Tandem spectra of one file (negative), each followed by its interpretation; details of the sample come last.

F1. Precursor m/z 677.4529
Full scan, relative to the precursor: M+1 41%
203.1150  4 | 229.1942  5 [C17H25-] | 259.2966  4 |
283.2417  47 [C21H31-] | 327.2311  99 [C22H31O2-] | 368.0863  3 |
546.0162  3 | 677.4525  100 [C44H62NaO4- (precursor)]
-> The ion is C44H62NaO4-. Another ion of the same compound would help confirm this. Estimated probability 0.98. Observed at 1.6 min. Collision energy 30.

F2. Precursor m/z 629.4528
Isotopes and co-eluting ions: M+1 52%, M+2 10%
259.2417  9 [C19H31-] | 303.2315  100 [C20H31O2-] | 629.4528  62 [C40H62NaO4- (precursor)]
-> The ion is C40H62NaO4-. Another ion of the same compound would help confirm this. Estimated probability 0.97. Observed at 1.8 min. Collision energy 30.

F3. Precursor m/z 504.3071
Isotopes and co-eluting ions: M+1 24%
279.2314  100 [C18H31O2-] | 504.3073  8 [C25H47NO7P- (precursor)]
-> Likely formula C25H48NO7P ([M-H]-, ion C25H47NO7P-). Estimated probability 0.99. Observed at 1.1 min. Collision energy 30.
Structure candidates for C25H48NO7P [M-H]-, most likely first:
- CCCCCC=CCC=CCCCCCCCC(=O)OCC(O)COP(=O)(O)OCCN(C)C (in silico) 13%
- CCCCCC=CCC=CCCCCCCCC(=O)OC(CO)COP(=O)(O)OCCN(C)C 13%
- not listed 74%

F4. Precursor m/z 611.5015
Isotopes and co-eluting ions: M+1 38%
305.2473  100 [C20H33O2-]
-> The ion is C40H67O4-. Another ion of the same compound would help confirm this. Estimated probability 0.95. Observed at 2.2 min. Collision energy 30.

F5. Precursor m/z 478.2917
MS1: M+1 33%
78.9574  4 | 196.0365  11 [C5H11NO5P-] | 281.2472  100 [C18H33O2-] |
478.2918  22 [C23H45NO7P- (precursor)]
-> Level 3: LPE 18:1 | C23H46NO7P | [M-H]-. Observed at 1.6 min. Collision energy 30.

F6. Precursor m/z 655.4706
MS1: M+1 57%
229.1953  10 [C17H25-] | 261.2190  3 | 283.2413  50 [C21H31-] |
327.2314  100 [C22H31O2-]
-> The ion is C44H63O4-. Estimated probability 1.00. Observed at 1.6 min. Collision energy 30.

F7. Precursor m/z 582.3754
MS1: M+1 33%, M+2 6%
78.9575  3 | 224.0680  9 [C7H15NO5P-] | 283.2629  100 [C18H35O2-] |
508.3387  45 [C25H51NO7P- (loss of C3H6O2)]
-> LPC 18:0, C26H54NO7P, [M+CH3COO]- (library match). Observed at 2.2 min. Collision energy 30.

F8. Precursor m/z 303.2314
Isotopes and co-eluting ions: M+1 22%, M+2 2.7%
83.0484  1 | 189.1654  1 | 197.9876  2 |
205.1947  3 [C15H25- (loss of C5H6O2)] | 259.2420  10 [C19H31- (loss of CO2)] | 303.2316  100 [C20H31O2- (precursor)]
-> The ion is C20H31O2-. Possibly formed in the source. Estimated probability 0.93. Observed at 1.8 min. Collision energy 30.

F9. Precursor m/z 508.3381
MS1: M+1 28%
78.9574  5 | 224.0679  9 [C7H15NO5P-] | 283.2628  100 [C18H35O2-] |
508.3385  22 [C25H51NO7P- (precursor)]
-> Likely formula C25H52NO7P ([M-H]-, ion C25H51NO7P-). Estimated probability 0.99. Observed at 2.2 min. Collision energy 30.
Structure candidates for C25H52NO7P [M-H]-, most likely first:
- CCCCCCCCCCCCCCCCCC(=O)OCC(O)COP(=O)(O)OCCN(C)C 47%
- not listed 53%

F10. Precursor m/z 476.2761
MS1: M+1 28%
78.9574  4 | 196.0365  11 [C5H11NO5P-] | 279.2314  100 [C18H31O2-] |
476.2762  24 [C23H43NO7P- (precursor)]
-> Level 3: LPE 18:2 | C23H44NO7P | [M-H]-. Observed at 1.2 min. Collision energy 30.

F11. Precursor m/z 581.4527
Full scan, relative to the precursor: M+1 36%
279.2315  100 [C18H31O2-] | 581.4529  34 [C36H62NaO4- (precursor)]
-> The ion is C36H62NaO4-. Another ion of the same compound would help confirm this. Estimated probability 0.93. Observed at 1.9 min. Collision energy 30.

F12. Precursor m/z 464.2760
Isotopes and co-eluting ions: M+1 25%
78.9573  3 | 196.0365  9 [C5H11NO5P-] | 267.2317  100 [C17H31O2-] |
464.2762  24 [C22H43NO7P- (precursor)]
-> lysophosphatidylethanolamine; LPE 17:1; C22H44NO7P; [M-H]-. Observed at 1.3 min. Collision energy 30.

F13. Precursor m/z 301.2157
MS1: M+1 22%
83.0485  1 | 135.1165  1 [C10H15-] | 203.1791  7 [C15H23- (loss of C5H6O2)] |
223.1686  2 [C14H23O2- (loss of C6H6)] | 229.1951  2 [C17H25- (loss of C3H4O2)] | 257.2263  31 [C19H29- (loss of CO2)] |
283.2051  2 [C20H27O- (loss of H2O)] | 301.2158  100 [C20H29O2- (precursor)]
-> The ion is C20H29O2-. Estimated probability 1.00. Observed at 1.4 min. Collision energy 30.

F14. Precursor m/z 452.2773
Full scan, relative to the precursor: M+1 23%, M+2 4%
78.9574  4 | 196.0365  10 [C5H11NO5P-] | 255.2316  100 [C16H31O2-] |
452.2762  24 [C21H43NO7P- (precursor)]
-> LPE 16:0, C21H44NO7P, [M-H]-; lysophosphatidylethanolamine by its class-specific fragments. Observed at 1.4 min. Collision energy 30.

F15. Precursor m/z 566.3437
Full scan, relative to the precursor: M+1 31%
78.9574  4 | 224.0674  9 [C7H15NO5P-] | 281.2473  100 [C18H33O2-] |
506.3223  49 [C25H49NO7P- (loss of C2H4O2)]
-> LPC 18:1, C26H52NO7P, [M+HCOO]-; lysophosphatidylcholine by its class-specific fragments. The chain is known only by its carbons and double bonds. Observed at 1.6 min. Collision energy 30.

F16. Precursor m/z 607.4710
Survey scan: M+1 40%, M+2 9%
197.8085  4 | 259.2421  7 [C19H31-] | 303.2316  100 [C20H31O2-]
-> The ion is C40H63O4-. Estimated probability 1.00. Observed at 1.8 min. Collision energy 30.

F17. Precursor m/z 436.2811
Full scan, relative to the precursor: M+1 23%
78.9574  32 | 140.0101  24 | 152.9939  1 |
196.0365  38 [C5H11NO5P-] | 239.2367  23 [C16H31O-] | 375.2288  6 [C19H36O5P- (loss of C2H7NO)] |
436.2812  100 [C21H43NO6P- (precursor)]
-> The ion is C21H43NO6P-. Likely class: Glycerophospholipids. Estimated probability 1.00. Observed at 1.6 min. Collision energy 30.

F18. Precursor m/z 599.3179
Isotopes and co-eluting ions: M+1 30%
78.9572  7 | 114.0403  3 | 152.9942  56 [C3H6O5P-] |
241.0103  37 [C6H10O8P-] | 283.2627  82 [C18H35O2-] | 315.0481  14 |
599.3187  100 [C27H52O12P- (precursor)]
-> LPI 18:0, C27H53O12P, [M-H]-; lysophosphatidylinositol by its class-specific fragments. Observed at 1.3 min. Collision energy 30.

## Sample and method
Sample origin: Homo sapiens
Instrument: Thermo Q Exactive Plus Orbitrap
This injection: material: jejunum lumen supernatant; method: CSH, negative mode; time: time point 12; factor: Time point 12
Dataset: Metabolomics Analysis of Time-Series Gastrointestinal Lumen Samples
